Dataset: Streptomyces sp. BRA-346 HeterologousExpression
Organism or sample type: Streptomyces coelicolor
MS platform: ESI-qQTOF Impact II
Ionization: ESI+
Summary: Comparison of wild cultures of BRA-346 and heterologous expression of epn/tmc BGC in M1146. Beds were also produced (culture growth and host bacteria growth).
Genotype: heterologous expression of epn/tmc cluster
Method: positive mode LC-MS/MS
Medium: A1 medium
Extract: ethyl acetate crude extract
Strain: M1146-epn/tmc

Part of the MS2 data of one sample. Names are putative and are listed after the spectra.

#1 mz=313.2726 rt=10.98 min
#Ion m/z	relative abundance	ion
57.0328	4	C3H5O+
57.0701	8	C4H9+
67.0533	4	C5H7+
71.0853	9	C5H11+
81.0700	7	C6H9+
83.0844	7	C6H11+
85.1009	9	C6H13+
87.0469	2
95.0849	11	C7H11+
97.1003	7	C7H13+
99.0793	2	C6H11O+
100.0763	3
109.1008	7	C8H13+
123.1173	7	C9H15+
257.2463	4	C16H33O2+ loss of C3H4O
313.2721	100	C19H37O3+ (precursor)
#2 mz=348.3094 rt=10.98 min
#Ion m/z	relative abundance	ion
57.0698	6
67.0535	3
71.0850	6	C5H11+
81.0698	12	C6H9+
83.0853	9	C6H11+
85.1007	4	C6H13+
95.0846	26	C7H11+
97.1011	9	C7H13+
109.1003	17	C8H13+
111.1162	5
123.1162	12	C9H15+
125.1322	11
137.1317	8	C10H17+
139.1470	4
151.1474	5
165.1649	5	C12H21+
221.2255	16	C16H29+
239.2359	16	C16H31O+
257.2468	6	C16H33O2+ loss of C3H9NO2
313.2718	100	C19H37O3+ loss of H2O + NH3
314.2760	10
#3 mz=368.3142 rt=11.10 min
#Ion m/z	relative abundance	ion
57.0691	4	C4H9+
71.0854	3
74.0238	16	C2H4NO2+
81.0694	8	C6H9+
83.0863	3
84.0809	40	C5H10N+
95.0487	4
95.0849	12	C7H11+
97.1001	4
109.1011	7	C8H13+
113.0591	15	C6H9O2+
130.0860	100	C6H12NO2+
131.0908	4
239.2365	3
256.2625	84	C16H34NO+
257.2651	8
322.3102	4	C21H40NO+ loss of CH2O2
368.3143	75	C22H42NO3+ (precursor)
#4 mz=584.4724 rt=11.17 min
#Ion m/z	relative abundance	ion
45.0338	11	C2H5O+
57.0695	6	C4H9+
70.0647	7
71.0851	12	C5H11+
83.0853	6	C6H11+
85.1008	14	C6H13+
87.0434	4	C4H7O2+
89.0594	87	C4H9O2+
114.0557	4
115.0856	48
116.0706	19
117.0913	6
133.0859	41	C6H13O3+
177.1122	21	C8H17O4+
241.2525	4	C16H33O+
285.2782	9	C18H37O2+
329.3015	7
371.2243	20	C16H35O9+
567.4434	47	C30H63O9+ loss of NH3
568.4511	6
584.4707	100	C30H66NO9+ (precursor)
#5 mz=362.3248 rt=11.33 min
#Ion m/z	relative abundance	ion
57.0692	11	C4H9+
71.0851	7	C5H11+
81.0699	23	C6H9+
83.0848	16	C6H11+
85.0993	5
93.0691	3
95.0846	37	C7H11+
96.0878	4
97.1004	24	C7H13+
109.1000	20	C8H13+
110.1047	3
111.1163	5	C8H15+
120.0436	29
121.0482	3
123.1164	22	C9H15+
125.1334	5	C9H17+
137.1322	11	C10H17+
138.0538	5
139.1494	5	C10H19+
151.1473	8	C11H19+
165.1630	6	C12H21+
179.1782	5	C13H23+
235.2419	16	C17H31+
236.2476	3
253.2524	18	C17H33O+
271.2638	6	C17H35O2+ loss of C3H9NO2
327.2883	100	C20H39O3+ loss of H2O + NH3
328.2900	8
#6 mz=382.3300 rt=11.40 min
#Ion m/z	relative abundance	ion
57.0698	5	C4H9+
67.0538	4
71.0854	5	C5H11+
74.0233	17	C2H4NO2+
81.0697	3
83.0853	5	C6H11+
84.0805	33	C5H10N+
85.1004	4
95.0476	5	C6H7O+
95.0852	11	C7H11+
109.1002	9	C8H13+
113.0594	9	C6H9O2+
123.1180	3
130.0858	100	C6H12NO2+
131.0891	4
235.2426	3
270.2773	58	C17H36NO+
271.2816	8
382.3292	62	C23H44NO3+ (precursor)
#7 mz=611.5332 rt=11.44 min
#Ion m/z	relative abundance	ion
70.0650	5	C4H8N+
115.0860	92	C5H11N2O+
116.0702	22	C5H10NO2+
133.0971	5	C5H13N2O2+
351.2993	4	C21H39N2O2+
352.2840	9	C21H38NO3+
369.3105	4	C21H41N2O3+
611.5336	100	C36H71N2O5+ (precursor)
#8 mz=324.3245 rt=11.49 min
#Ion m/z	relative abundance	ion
83.0848	2	C6H11+
88.0760	2	C4H10NO+
102.0907	1
242.2467	37	C15H32NO+ loss of C6H10
243.2505	3
324.3242	100	C21H42NO+ (precursor)
#9 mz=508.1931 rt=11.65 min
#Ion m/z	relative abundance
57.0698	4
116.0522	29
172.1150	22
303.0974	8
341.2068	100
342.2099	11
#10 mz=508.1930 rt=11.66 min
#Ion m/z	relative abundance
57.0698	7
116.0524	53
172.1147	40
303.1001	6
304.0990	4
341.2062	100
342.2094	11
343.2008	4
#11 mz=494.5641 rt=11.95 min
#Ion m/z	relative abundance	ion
58.0661	1	C3H8N+
85.1014	1	C6H13+
242.2829	2	C16H36N+
270.3131	12	C18H40N+
271.3161	2
283.1769	1
298.3454	1	C20H44N+
494.5635	100	C34H72N+ (precursor)
#12 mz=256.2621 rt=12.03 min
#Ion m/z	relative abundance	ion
57.0704	2	C4H9+
88.0760	4	C4H10NO+
130.1579	13	C8H20N+
256.2621	100	C16H34NO+ (precursor)
#13 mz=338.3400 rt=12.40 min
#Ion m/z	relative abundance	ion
69.0695	7
81.0692	8	C6H9+
83.0850	19	C6H11+
86.0594	6	C4H8NO+
93.0688	8	C7H9+
95.0850	18	C7H11+
97.0640	7	C6H9O+
97.1008	23	C7H13+
100.0757	11	C5H10NO+
109.1020	9	C8H13+
111.0799	8	C7H11O+
111.1161	12	C8H15+
114.0912	15	C6H12NO+
121.1011	8	C9H13+
123.1167	6	C9H15+
125.0946	7	C8H13O+
125.1319	6	C9H17+
128.1061	10	C7H14NO+
135.1170	12	C10H15+
142.1230	8	C8H16NO+
149.1317	10	C11H17+
156.1378	8	C9H18NO+
170.1528	7	C10H20NO+
198.1846	6	C12H24NO+
303.3035	22	C22H39+ loss of H2O + NH3
321.3141	32	C22H41O+ loss of NH3
322.3159	7
338.3400	100	C22H44NO+ (precursor)

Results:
1 (313.2726): The ion is C19H37O3+. May be an in-source fragment of 2.
2 (348.3094): Tentative: MG 16:0 (C19H38O4, [M+NH4]+).
3 (368.3142): Ion C22H42NO3+, likely [M+H]+ of C22H41NO3; structure open. (p = 0.90)
4 (584.4724): The ion is C30H66NO9+. (p = 1.00)
5 (362.3248): The ion is C20H44NO4+.
6 (382.3300): Ion C23H44NO3+, likely [M+H]+ of C23H43NO3; structure open. (p = 0.85)
7 (611.5332): Ion C36H71N2O5+, likely [M+H]+ of C36H70N2O5; structure open.
Possible structures for C36H70N2O5 [M+H]+ (probability): CCCCCCCCCCCCCC(CC(=O)NC(CCCN)C(=O)O)OC(=O)CCCCCCCCCCCC(C)C (in silico) 13%; CCCCCCCCCCCCCCC(=O)OC(CCCCCCCCCCCCC)CC(=O)NC(CCCN)C(=O)O (in silico) 4%; CC(C)CCCCCCCCCCCC(=O)OC(CCCCCCCCCCC(C)C)CC(=O)NC(CCCN)C(=O)O (in silico) 4%; not listed 79%
8 (324.3245): Ion C21H42NO+, likely [M+H]+ of C21H41NO; structure open. (p = 0.98).
Possible structures for C21H41NO [M+H]+ (probability): CCCCCCCCCCCCCCC(=O)NC1CCCCC1 (in silico) 23%; not listed 77%
9 (508.1931): No annotation.
10 (508.1930): No confident match or formula.
11 (494.5641): The ion is C34H72N+. (p = 0.99)
12 (256.2621): The ion is C16H34NO+. May be an in-source fragment.
13 (338.3400): [M+H]+ of FA 22:1 amide, C22H43NO; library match, given at the level the spectrum supports. The chain is known only by its carbons and double bonds.
